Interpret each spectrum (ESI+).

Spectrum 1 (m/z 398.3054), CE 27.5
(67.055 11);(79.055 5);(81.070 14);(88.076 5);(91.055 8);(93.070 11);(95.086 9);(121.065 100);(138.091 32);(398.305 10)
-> Fragment formulas: 138.091 C8H12NO+, 121.065 C8H9O+, 95.086 C7H11+, 93.070 C7H9+, 81.070 C6H9+, 67.055 C5H7+. Likely formula C26H39NO2 ([M+H]+, ion C26H40NO2+). Likely class: Phenols. Confidence 0.93.

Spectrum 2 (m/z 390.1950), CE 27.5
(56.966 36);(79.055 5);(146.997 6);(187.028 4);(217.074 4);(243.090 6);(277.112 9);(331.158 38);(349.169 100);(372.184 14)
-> No annotation.

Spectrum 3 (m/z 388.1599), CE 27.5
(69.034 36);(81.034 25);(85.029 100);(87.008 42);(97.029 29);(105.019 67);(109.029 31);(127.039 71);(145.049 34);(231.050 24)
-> Likely formula C17H22O9 ([M+NH4]+, ion C17H26NO9+). Likely class: Organooxygen compounds. Confidence 0.99.
Chance of each structure for C17H22O9 [M+NH4]+: O=C(O)CC(=O)OCC1OC(OCCc2ccccc2)C(O)C(O)C1O (in silico), p=0.15; something else, p=0.85

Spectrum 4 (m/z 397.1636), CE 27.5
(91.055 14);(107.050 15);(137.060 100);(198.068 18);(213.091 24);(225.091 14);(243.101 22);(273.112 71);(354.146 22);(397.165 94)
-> Ion formula C23H25O6+; adduct and structure open. Confidence 0.98.

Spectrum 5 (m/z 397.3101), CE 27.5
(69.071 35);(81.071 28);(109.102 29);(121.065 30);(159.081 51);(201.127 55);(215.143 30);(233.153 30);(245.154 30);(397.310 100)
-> Ion formula C27H41O2+; adduct and structure open. Confidence 0.98.

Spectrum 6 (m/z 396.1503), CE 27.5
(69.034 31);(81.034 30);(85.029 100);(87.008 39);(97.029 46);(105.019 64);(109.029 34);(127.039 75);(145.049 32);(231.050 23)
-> Likely formula C15H22O11 ([M+NH4]+, ion C15H26NO11+). Confidence 0.97.

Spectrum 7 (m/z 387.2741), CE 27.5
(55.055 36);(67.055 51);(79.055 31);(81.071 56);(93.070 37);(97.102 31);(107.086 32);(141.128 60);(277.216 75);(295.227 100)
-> Likely formula C21H38O6 ([M+H]+, ion C21H39O6+). Confidence 0.90.

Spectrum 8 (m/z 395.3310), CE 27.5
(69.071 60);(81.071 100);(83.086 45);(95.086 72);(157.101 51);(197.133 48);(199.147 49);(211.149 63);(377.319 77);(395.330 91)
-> Ion formula C28H43O+; adduct and structure open. Likely class: Steroids and steroid derivatives. Confidence 1.00.

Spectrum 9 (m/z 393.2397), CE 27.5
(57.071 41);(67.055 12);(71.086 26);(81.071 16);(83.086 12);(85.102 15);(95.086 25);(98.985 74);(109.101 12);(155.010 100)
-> Ion formula C19H38O6P+; adduct and structure open. Likely class: Glycerophospholipids. Confidence 1.00.
Chance of each structure for C19H37O6P [M+H]+: CPA(16:0/0:0), CCCCCCCCCCCCCCCC(=O)OCC1COP(=O)(O)O1, p=0.30; something else, p=0.70

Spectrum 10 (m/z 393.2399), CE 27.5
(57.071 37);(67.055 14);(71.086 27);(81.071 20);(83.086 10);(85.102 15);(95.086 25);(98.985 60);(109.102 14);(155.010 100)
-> Ion formula C19H38O6P+; adduct and structure open. Likely class: Glycerophospholipids. Confidence 1.00.
Chance of each structure for C19H37O6P [M+H]+: CPA(16:0/0:0), CCCCCCCCCCCCCCCC(=O)OCC1COP(=O)(O)O1, p=0.30; something else, p=0.70

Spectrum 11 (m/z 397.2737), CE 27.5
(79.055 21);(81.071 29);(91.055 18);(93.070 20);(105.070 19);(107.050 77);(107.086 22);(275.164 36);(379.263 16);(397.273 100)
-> Precursor ion composition C26H37O3+; no structure assigned.

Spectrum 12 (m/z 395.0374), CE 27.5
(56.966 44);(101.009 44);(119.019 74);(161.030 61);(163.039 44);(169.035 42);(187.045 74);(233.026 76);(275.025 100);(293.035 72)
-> Not annotated.

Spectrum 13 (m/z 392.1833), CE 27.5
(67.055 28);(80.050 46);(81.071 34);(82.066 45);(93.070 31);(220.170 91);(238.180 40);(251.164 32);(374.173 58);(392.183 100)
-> Assigned ions: 374.173 C17H29NO6P+, 220.170 C14H22NO+, 82.066 C5H8N+, 80.050 C5H6N+. [M+H]+ of LPE 12:3, C17H30NO7P (rule-based lipid annotation). Double-bond position and branching are not determined.

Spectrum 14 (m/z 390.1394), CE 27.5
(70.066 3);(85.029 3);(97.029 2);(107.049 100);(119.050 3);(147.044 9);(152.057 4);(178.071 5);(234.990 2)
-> Fragments: 147.044 C9H7O2+, 107.049 C7H7O+. Likely formula C16H20O10 ([M+NH4]+, ion C16H24NO10+). Confidence 0.95.
Chance of each structure for C16H20O10 [M+NH4]+: O=C(O)CC(=O)OCC1OC(Oc2ccccc2CO)C(O)C(O)C1O (in silico), p=0.15; something else, p=0.85

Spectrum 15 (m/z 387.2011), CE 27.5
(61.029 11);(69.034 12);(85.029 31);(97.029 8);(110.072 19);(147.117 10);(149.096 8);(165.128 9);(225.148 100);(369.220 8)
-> Fragment formulas: 225.148 C13H21O3+, 85.029 C4H5O2+, 69.034 C4H5O+, 61.029 C2H5O2+. Likely formula C19H30O8 ([M+H]+, ion C19H31O8+). Confidence 0.94.

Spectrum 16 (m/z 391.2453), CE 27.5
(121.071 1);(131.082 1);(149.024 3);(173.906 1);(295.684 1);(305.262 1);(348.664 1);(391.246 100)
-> Not annotated.

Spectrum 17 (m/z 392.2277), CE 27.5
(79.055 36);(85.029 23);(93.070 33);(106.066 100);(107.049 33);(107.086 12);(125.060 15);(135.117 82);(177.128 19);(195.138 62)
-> Ion formula C18H34NO8+; adduct and structure open. Confidence 1.00.

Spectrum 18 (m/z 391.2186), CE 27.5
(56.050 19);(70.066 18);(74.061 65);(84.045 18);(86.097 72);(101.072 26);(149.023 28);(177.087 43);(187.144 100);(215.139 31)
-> Likely formula C16H30N4O7 ([M+H]+, ion C16H31N4O7+). Likely class: Polypeptides. Confidence 0.97.

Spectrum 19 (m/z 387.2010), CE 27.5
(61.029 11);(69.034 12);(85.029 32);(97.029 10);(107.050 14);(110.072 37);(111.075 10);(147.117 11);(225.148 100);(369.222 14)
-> Likely formula C19H30O8 ([M+H]+, ion C19H31O8+). Confidence 0.92.

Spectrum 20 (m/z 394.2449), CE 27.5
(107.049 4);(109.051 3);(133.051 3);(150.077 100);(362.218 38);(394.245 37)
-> Unknown.

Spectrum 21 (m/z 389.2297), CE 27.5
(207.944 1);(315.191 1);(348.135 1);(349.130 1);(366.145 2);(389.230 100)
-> Unassigned.

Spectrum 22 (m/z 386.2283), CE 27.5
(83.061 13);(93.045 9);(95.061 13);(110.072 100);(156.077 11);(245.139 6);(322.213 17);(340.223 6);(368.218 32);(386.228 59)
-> Likely formula C18H31N3O6 ([M+H]+, ion C18H32N3O6+). Confidence 0.84.

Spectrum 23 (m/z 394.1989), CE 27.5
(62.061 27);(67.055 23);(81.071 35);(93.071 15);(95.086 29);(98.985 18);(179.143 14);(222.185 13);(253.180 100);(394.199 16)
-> [M+H]+ of LPE 12:2, C17H32NO7P (rule-based lipid annotation). The chain is known only by its carbons and double bonds.

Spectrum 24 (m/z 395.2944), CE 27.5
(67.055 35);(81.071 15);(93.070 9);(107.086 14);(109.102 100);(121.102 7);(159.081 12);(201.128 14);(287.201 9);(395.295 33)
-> Ion formula C27H39O2+; adduct and structure open. Confidence 0.99.

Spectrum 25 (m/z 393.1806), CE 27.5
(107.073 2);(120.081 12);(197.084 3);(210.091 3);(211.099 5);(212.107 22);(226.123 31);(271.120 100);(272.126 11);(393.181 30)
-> Unassigned.

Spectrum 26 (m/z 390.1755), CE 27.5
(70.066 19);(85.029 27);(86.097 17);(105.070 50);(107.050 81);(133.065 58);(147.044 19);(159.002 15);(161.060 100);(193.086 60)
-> Syringin, COc1cc(C=CCO)cc(OC)c1OC1OC(CO)C(O)C(O)C1O or a close isomer (C17H24O9, [M+NH4]+). Confidence 0.95.
Chance of each structure for C17H24O9 [M+NH4]+: Syringin, COc1cc(C=CCO)cc(OC)c1OC1OC(CO)C(O)C(O)C1O, p=0.47; COc1cc(C=CCO)cc(CO)c1OC1OC(CO)C(O)C(O)C1O, p=0.06; COc1cc(OC2OC(CO)C(O)C(O)C2O)c(OC)cc1C=CCO (in silico), p=0.04; COc1cc(C=CCO)c(OC)c(OC2OC(CO)C(O)C(O)C2O)c1, p=0.03; C=CC(O)c1cc(OC)c(OC2OC(CO)C(O)C(O)C2O)c(OC)c1, p=0.03; something else, p=0.37

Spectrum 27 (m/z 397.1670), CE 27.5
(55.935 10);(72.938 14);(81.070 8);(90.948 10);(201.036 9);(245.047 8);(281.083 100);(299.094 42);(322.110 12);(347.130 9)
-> Unknown.

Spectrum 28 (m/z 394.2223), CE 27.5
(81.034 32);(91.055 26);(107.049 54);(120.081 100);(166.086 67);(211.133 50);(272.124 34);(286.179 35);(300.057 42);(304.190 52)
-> Likely formula C21H31NO6 ([M+H]+, ion C21H32NO6+). Likely class: Carboxylic acids and derivatives. Confidence 0.92.

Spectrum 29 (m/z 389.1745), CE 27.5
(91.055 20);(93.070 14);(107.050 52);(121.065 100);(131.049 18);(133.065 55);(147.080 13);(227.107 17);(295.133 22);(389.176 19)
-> Tentative composition C25H25O4+. Confidence 0.83.

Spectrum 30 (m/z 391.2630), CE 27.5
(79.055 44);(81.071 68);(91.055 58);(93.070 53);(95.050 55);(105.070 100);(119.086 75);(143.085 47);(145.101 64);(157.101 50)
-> Tentative composition C27H35O2+. Confidence 0.81.

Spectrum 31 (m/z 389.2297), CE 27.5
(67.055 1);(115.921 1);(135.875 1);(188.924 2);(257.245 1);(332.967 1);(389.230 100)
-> Unassigned.

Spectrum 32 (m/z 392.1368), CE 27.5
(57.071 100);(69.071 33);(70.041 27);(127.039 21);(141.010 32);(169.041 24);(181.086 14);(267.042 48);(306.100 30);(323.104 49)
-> Likely formula C19H22ClN3O4 ([M+H]+, ion C19H23ClN3O4+). Confidence 0.96.

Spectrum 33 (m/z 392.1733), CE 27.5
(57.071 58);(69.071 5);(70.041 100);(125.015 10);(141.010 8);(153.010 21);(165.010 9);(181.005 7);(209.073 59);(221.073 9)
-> Assigned ions: 209.073 C12H14ClO+, 153.010 C8H6ClO+, 125.015 C7H6Cl+, 57.071 C4H9+. Likely formula C20H26ClN3O3 ([M+H]+, ion C20H27ClN3O3+). Confidence 0.95.

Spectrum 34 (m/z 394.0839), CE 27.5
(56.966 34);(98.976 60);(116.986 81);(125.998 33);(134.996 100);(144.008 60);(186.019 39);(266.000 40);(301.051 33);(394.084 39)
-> Unassigned.

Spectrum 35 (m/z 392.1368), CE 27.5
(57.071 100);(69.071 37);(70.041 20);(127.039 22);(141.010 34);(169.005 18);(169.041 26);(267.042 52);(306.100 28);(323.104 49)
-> Likely formula C19H22ClN3O4 ([M+H]+, ion C19H23ClN3O4+). Confidence 0.96.

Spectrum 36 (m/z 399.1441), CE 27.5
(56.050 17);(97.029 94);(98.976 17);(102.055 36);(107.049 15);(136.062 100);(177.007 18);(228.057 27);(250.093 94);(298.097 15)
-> Peaks explained: 250.093 C10H12N5O3+, 97.029 C5H5O2+. Ion formula C15H23N6O5S+; adduct and structure open. Likely class: 5'-deoxyribonucleosides. Confidence 1.00.

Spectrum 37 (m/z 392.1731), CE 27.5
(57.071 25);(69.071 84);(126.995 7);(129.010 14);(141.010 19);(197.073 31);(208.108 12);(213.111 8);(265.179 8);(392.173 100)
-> Ion formula C20H27ClN3O3+; adduct and structure open. Confidence 0.98.

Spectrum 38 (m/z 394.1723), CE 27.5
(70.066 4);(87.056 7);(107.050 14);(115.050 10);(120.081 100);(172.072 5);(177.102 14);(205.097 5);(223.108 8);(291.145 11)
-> Fragments: 291.145 C14H19N4O3+, 223.108 C11H15N2O3+, 177.102 C10H13N2O+, 120.081 C8H10N+, 115.050 C4H7N2O2+, 107.050 C7H7O+. Likely formula C17H23N5O6 ([M+H]+, ion C17H24N5O6+). Confidence 0.96.
Chance of each structure for C17H23N5O6 [M+H]+: NCC(=O)NCC(=O)NCC(=O)NC(Cc1ccccc1)C(=O)NCC(=O)O (in silico), p=0.22; something else, p=0.78

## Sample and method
Organism listed for the study: Cucurbita moschata
Acquired on: Q Exactive
Title: Reference metabolome of Cucurbita moschata, several tissues, redundant spectra removed
